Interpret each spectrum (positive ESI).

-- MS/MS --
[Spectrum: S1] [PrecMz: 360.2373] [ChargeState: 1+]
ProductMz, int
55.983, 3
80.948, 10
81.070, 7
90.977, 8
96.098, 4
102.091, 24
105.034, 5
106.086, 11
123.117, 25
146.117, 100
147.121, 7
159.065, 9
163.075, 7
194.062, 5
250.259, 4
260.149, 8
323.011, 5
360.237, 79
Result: C18H34NO6+; most likely C18H33NO6 as [M+H]+. No structure assigned. Eluted at 2.4 min.
Fragment ions: 360.237 = C18H34NO6+ precursor | 260.149 = C12H22NO5+ loss of C6H12O | 163.075 = C10H11O2+ loss of C8H23NO4 | 159.065 = C7H11O4+ | 146.117 = C7H16NO2+ | 123.117 = C9H15+ | 106.086 = C4H12NO2+ | 105.034 = C7H5O+ | 102.091 = C5H12NO+ | 81.070 = C6H9+
Chance of each structure for C18H33NO6 [M+H]+: 4% COC(=O)CCC(=O)OC1CC(C)(C)N(OCC(C)(C)O)C(C)(C)C1 | 3% CC(C)(O)CON1C(C)(C)CC(OC(=O)CCCC(=O)O)CC1(C)C | 3% CC1(C)CC(O)CC(C)(C)N1CCOCCOC(=O)CCCC(=O)O (in silico) | 90% none of these

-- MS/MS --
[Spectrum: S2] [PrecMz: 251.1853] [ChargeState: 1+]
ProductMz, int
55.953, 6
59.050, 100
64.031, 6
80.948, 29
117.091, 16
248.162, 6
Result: C12H27O5+; most likely C12H26O5 as [M+H]+. No structure assigned. Eluted at 2.8 min.
Fragment ions: 117.091 = C6H13O2+ loss of C6H14O3 | 59.050 = C3H7O+ loss of C9H20O4
Chance of each structure for C12H26O5 [M+H]+: 53% Tetrapropylene glycol, CC(O)COC(C)COC(C)COC(C)CO | 6% CC(O)COC(C)COCC(C)OCC(C)O | 5% 1-[2-[2-(2-hydroxypropoxy)propoxy]propoxy]propan-2-ol, CC(O)COCC(C)OCC(C)OCC(C)O | 5% CC(O)COCC(C)OC(C)COCC(C)O | 5% 3-[3-[3-(3-hydroxypropoxy)propoxy]propoxy]propan-1-ol, OCCCOCCCOCCCOCCCO | 26% none of these

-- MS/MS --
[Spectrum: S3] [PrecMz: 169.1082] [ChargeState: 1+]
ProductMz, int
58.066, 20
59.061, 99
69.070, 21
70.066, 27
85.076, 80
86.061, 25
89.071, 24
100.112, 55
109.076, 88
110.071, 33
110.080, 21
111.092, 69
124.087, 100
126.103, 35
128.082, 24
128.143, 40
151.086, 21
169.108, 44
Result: Ion formula C7H13N4O+; adduct and structure open. Eluted at 8.3 min.
Fragment ions: 169.108 = C7H13N4O+ precursor | 128.082 = C5H10N3O+ loss of C2H3N | 126.103 = C6H12N3+ loss of HNCO | 124.087 = C6H10N3+ loss of CH3NO | 111.092 = C6H11N2+ loss of CH2N2O | 110.071 = C5H8N3+ loss of C2H5NO | 109.076 = C6H9N2+ loss of CH4N2O | 89.071 = C3H9N2O+ loss of C4H4N2 | 86.061 = C4H8NO+ loss of C3H5N3 | 85.076 = C4H9N2+ loss of C3H4N2O | 70.066 = C4H8N+ loss of C3H5N3O | 69.070 = C5H9+ loss of C2H4N4O | 59.061 = C2H7N2+ loss of C5H6N2O | 58.066 = C3H8N+ loss of C4H5N3O

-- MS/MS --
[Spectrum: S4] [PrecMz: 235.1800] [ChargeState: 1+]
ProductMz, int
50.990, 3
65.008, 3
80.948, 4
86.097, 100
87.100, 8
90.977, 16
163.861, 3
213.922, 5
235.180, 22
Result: C14H23N2O+; most likely C14H22N2O as [M+H]+. No structure assigned. Likely class: Benzene and substituted derivatives. Eluted at 2.4 min.
Fragment ions: 235.180 = C14H23N2O+ precursor | 86.097 = C5H12N+ loss of C9H11NO

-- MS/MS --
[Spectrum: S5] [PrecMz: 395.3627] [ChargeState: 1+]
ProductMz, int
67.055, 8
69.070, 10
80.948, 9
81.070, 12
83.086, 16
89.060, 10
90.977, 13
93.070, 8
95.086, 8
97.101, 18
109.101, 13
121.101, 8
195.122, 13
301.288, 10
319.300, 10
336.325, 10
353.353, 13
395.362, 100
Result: Ion formula C24H47N2O2+; adduct and structure open. Eluted at 6.7 min.
Fragment ions: 395.362 = C24H47N2O2+ precursor | 353.353 = C22H45N2O+ loss of C2H2O | 336.325 = C22H42NO+ loss of C2H5NO | 319.300 = C22H39O+ loss of C2H8N2O | 121.101 = C9H13+ | 109.101 = C8H13+ | 97.101 = C7H13+ | 95.086 = C7H11+ | 93.070 = C7H9+ | 83.086 = C6H11+ | 81.070 = C6H9+ | 69.070 = C5H9+ | 67.055 = C5H7+

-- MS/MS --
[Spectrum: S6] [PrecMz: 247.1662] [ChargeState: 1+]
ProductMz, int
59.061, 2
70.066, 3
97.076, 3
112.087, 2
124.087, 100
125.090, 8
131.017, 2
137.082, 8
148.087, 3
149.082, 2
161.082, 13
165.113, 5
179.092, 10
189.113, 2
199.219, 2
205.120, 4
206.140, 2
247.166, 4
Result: Ion formula C12H19N6+; adduct and structure open. Eluted at 7.5 min.
Fragment ions: 247.166 = C12H19N6+ precursor | 205.120 = C9H13N6+ loss of C3H6 | 165.113 = C8H13N4+ loss of C4H6N2 | 161.082 = C8H9N4+ loss of C4H10N2 | 137.082 = C6H9N4+ loss of C6H10N2 | 124.087 = C6H10N3+ loss of C6H9N3

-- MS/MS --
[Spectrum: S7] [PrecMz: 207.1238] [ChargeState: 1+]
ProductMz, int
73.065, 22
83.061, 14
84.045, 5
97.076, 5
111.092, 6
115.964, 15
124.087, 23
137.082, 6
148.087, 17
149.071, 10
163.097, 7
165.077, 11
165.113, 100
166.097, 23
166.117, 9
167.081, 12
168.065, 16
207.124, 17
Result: Tentative composition C10H15N4O+. Eluted at 8.2 min.
Fragment ions: 207.124 = C10H15N4O+ precursor | 166.097 = C8H12N3O+ loss of C2H3N | 165.113 = C8H13N4+ loss of C2H2O | 165.077 = C7H9N4O+ loss of C3H6 | 163.097 = C8H11N4+ loss of C2H4O | 149.071 = C8H9N2O+ loss of C2H6N2 | 148.087 = C8H10N3+ loss of C2H5NO | 137.082 = C6H9N4+ loss of C4H6O | 124.087 = C6H10N3+ loss of C4H5NO | 111.092 = C6H11N2+ loss of C4H4N2O | 97.076 = C5H9N2+ loss of C5H6N2O | 84.045 = C4H6NO+ loss of C6H9N3 | 83.061 = C4H7N2+ loss of C6H8N2O | 73.065 = C4H9O+ loss of C6H6N4

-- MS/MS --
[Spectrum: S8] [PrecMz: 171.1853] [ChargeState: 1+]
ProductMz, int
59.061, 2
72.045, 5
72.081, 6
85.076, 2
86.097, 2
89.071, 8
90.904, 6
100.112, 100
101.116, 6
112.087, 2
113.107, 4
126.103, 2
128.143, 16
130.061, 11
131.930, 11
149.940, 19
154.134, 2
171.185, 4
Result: C10H23N2+; most likely C10H22N2 as [M+H]+. No structure assigned. Eluted at 7.4 min.
Fragment ions: 171.185 = C10H23N2+ precursor | 128.143 = C8H18N+ loss of C2H5N | 100.112 = C6H14N+ loss of C4H9N | 72.081 = C4H10N+ loss of C6H13N

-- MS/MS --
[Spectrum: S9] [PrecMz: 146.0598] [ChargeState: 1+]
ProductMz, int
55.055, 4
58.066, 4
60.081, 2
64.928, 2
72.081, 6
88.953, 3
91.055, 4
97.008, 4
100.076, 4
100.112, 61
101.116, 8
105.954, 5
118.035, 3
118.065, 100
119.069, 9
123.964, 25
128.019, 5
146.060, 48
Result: Ion formula C9H8NO+; adduct and structure open. Likely class: Indoles and derivatives. Eluted at 2.9 min.
Fragment ions: 146.060 = C9H8NO+ precursor | 118.065 = C8H8N+ loss of CO

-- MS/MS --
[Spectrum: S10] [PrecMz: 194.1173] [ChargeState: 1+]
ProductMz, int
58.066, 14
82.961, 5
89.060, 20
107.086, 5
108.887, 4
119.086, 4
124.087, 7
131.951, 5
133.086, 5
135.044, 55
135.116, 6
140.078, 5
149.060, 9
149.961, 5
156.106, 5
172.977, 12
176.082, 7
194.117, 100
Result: Ion formula C11H16NO2+; adduct and structure open. Eluted at 7.1 min.
Fragment ions: 194.117 = C11H16NO2+ precursor | 149.060 = C9H9O2+ loss of C2H7N | 135.116 = C10H15+ loss of CHNO2 | 135.044 = C8H7O2+ loss of C3H9N | 119.086 = C9H11+ loss of C2H5NO2 | 107.086 = C8H11+ loss of C3H5NO2 | 58.066 = C3H8N+ loss of C8H8O2
Chance of each structure: 22% (3-carboxyphenyl)methyl-trimethylazanium, C[N+](C)(C)Cc1cccc(C(=O)O)c1 as [M]+ | 17% (4-carboxyphenyl)methyl-trimethylazanium, C[N+](C)(C)Cc1ccc(C(=O)O)cc1 as [M]+ | 11% 1,3-Benzodioxolylbutanamine, CCC(N)Cc1ccc2c(c1)OCO2 as [M+H]+ | 3% C[N+](C)(C)CC(=O)c1ccc(O)cc1 as [M]+ (in silico) | 47% none of these

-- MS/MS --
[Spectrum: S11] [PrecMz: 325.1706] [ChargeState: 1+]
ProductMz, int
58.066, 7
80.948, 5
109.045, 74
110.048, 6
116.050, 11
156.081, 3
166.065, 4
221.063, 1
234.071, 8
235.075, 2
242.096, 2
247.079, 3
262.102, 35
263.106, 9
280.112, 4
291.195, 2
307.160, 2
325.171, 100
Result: [M+H]+ of Citalopram (C20H21FN2O); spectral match. c1cc(C#N)cc2c1C(CCCN(C)C)(c1ccc(F)cc1)OC2 Stereochemistry is not determined. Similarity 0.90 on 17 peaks. Eluted at 3.5 min.
Fragment ions: 325.171 = C20H22FN2O+ precursor | 307.160 = C20H20FN2+ loss of H2O | 280.112 = C18H15FNO+ loss of C2H7N | 262.102 = C18H13FN+ loss of C2H9NO | 166.065 = C12H8N+ loss of C8H14FNO | 156.081 = C11H10N+ loss of C9H12FNO | 116.050 = C8H6N+ | 109.045 = C7H6F+ fluorobenzyl | 58.066 = C3H8N+ dimethyliminium

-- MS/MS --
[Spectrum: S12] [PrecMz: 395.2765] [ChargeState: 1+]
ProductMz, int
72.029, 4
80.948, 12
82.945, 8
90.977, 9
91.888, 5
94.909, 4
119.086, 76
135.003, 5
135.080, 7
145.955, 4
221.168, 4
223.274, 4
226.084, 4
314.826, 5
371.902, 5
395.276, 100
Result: C21H40NaO5+; most likely C21H40O5 as [M+Na]+. No structure assigned. Another ion of the same compound would help confirm this. Eluted at 5.6 min.
Fragment ions: 395.276 = C21H40NaO5+ precursor | 135.080 = C9H11O+ | 119.086 = C9H11+

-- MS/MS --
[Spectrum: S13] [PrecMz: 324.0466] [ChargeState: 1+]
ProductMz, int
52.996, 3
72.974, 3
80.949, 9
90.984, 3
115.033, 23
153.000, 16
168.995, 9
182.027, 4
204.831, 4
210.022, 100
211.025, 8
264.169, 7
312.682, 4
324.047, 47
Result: C13H14N3O3S2+; most likely C13H13N3O3S2 as [M+H]+. No structure assigned. Eluted at 2.7 min.
Fragment ions: 324.047 = C13H14N3O3S2+ precursor | 210.022 = C9H8NO3S+ loss of C4H6N2S | 182.027 = C8H8NO2S+ loss of C5H6N2OS | 168.995 = C7H5O3S+ loss of C6H9N3S | 153.000 = C7H5O2S+ loss of C6H9N3OS | 115.033 = C4H7N2S+

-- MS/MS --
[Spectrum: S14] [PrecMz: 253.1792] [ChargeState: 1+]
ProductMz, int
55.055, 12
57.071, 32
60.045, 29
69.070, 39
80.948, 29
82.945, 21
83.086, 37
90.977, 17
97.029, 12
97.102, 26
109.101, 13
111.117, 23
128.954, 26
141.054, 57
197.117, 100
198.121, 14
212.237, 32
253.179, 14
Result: C15H25O3+; most likely C15H24O3 as [M+H]+. No structure assigned. Eluted at 5.0 min.
Fragment ions: 253.179 = C15H25O3+ precursor | 197.117 = C11H17O3+ loss of C4H8 | 141.054 = C7H9O3+ loss of C8H16 | 111.117 = C8H15+ loss of C7H10O3 | 109.101 = C8H13+ loss of C7H12O3 | 97.102 = C7H13+ loss of C8H12O3 | 97.029 = C5H5O2+ loss of C10H20O | 83.086 = C6H11+ loss of C9H14O3 | 69.070 = C5H9+ loss of C10H16O3 | 57.071 = C4H9+ loss of C11H16O3 | 55.055 = C4H7+ loss of C11H18O3

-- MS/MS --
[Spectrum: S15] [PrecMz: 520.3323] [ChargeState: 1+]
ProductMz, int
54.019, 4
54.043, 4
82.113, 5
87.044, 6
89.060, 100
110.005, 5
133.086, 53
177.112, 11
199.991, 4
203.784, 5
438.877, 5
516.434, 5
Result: Best structure, with high confidence: undecaethylene glycol, OCCOCCOCCOCCOCCOCCOCCOCCOCCOCCOCCO (C22H46O12, [M+NH4]+). Likely class: Organooxygen compounds. Eluted at 2.7 min.
Fragment ions: 177.112 = C8H17O4+ (piece *CCOCCOCCOCCO) | 133.086 = C6H13O3+ (piece *CCOCCOCCO) | 89.060 = C4H9O2+ (piece *CCOCCO) | 87.044 = C4H7O2+
Chance of each structure for C22H46O12 [M+NH4]+: 94% undecaethylene glycol, OCCOCCOCCOCCOCCOCCOCCOCCOCCOCCOCCO | 6% none of these

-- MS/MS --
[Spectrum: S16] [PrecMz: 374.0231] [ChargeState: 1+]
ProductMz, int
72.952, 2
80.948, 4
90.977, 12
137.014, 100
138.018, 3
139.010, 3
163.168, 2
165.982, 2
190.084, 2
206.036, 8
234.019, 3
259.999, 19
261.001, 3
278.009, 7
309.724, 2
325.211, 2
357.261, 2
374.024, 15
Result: Meloxicam, C14H13N3O4S2, [M+Na]+, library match (level 2). SMILES Cc1cnc(NC(=O)C2=C(O)c3ccccc3S(=O)(=O)N2C)s1 Could also be Cc1cnc(NC(=O)C2C(=O)c3ccccc3S(=O)(=O)N2C)s1. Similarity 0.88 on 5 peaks. Eluted at 4.3 min.
Fragment ions: 374.024 = C14H13N3NaO4S2+ precursor | 259.999 = C10H7NNaO4S+ loss of C4H6N2S | 234.019 = C9H9NNaO3S+ loss of C5H4N2OS | 137.014 = C4H6N2NaS+

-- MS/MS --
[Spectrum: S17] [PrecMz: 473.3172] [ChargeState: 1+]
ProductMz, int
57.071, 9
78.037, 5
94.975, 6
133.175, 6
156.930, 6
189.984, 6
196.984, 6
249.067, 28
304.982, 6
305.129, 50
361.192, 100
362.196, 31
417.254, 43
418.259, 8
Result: C29H46O3P+; most likely C29H45O3P as [M+H]+. No structure assigned. Likely class: Benzene and substituted derivatives. Eluted at 7.4 min.
Fragment ions: 361.192 = C21H30O3P+ loss of C8H16 | 305.129 = C17H22O3P+ loss of C12H24 | 249.067 = C13H14O3P+ | 57.071 = C4H9+
Chance of each structure for C29H45O3P [M+H]+: 25% CC(C)(C)c1ccc(OP(C)(=O)Oc2ccc(C(C)(C)C)cc2C(C)(C)C)c(C(C)(C)C)c1 | 14% bis(2,4-ditert-butylphenyl) methyl phosphite, COP(Oc1ccc(C(C)(C)C)cc1C(C)(C)C)Oc1ccc(C(C)(C)C)cc1C(C)(C)C | 11% Cc1cc(C(C)(C)C)c(OP(O)Oc2ccc(C(C)(C)C)cc2C(C)(C)C)c(C(C)(C)C)c1 | 50% none of these

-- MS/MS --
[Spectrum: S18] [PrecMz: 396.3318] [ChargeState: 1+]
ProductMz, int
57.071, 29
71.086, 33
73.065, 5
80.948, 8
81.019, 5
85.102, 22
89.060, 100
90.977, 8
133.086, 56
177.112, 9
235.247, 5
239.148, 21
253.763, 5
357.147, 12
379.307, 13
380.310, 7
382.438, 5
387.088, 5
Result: C20H46NO6+; most likely C20H42O6 as [M+NH4]+. No structure assigned. Likely class: Organooxygen compounds. Eluted at 5.3 min.
Fragment ions: 239.148 = C10H23O6+ loss of C10H23N | 177.112 = C8H17O4+ | 133.086 = C6H13O3+ | 89.060 = C4H9O2+ | 85.102 = C6H13+ | 81.019 = CH5O4+ | 73.065 = C4H9O+ | 71.086 = C5H11+ | 57.071 = C4H9+
Chance of each structure for C20H42O6 [M+NH4]+: 52% 2-[2-[2-[2-(2-decoxyethoxy)ethoxy]ethoxy]ethoxy]ethanol, CCCCCCCCCCOCCOCCOCCOCCOCCO | 6% CCCCC(C)CCCCOCCOCCOCCOCCOCCO | 5% CCCCCCC(C)CCOCCOCCOCCOCCOCCO | 4% CC(C)CCCCCCCOCCOCCOCCOCCOCCO | 4% CCCCCC(C)CCCOCCOCCOCCOCCOCCO | 29% none of these

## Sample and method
Organism: Homo sapiens
Mass spectrometer: Q Exactive
Study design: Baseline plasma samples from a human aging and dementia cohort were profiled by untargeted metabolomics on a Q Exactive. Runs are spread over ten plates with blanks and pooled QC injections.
Sample: material: blood plasma
Study: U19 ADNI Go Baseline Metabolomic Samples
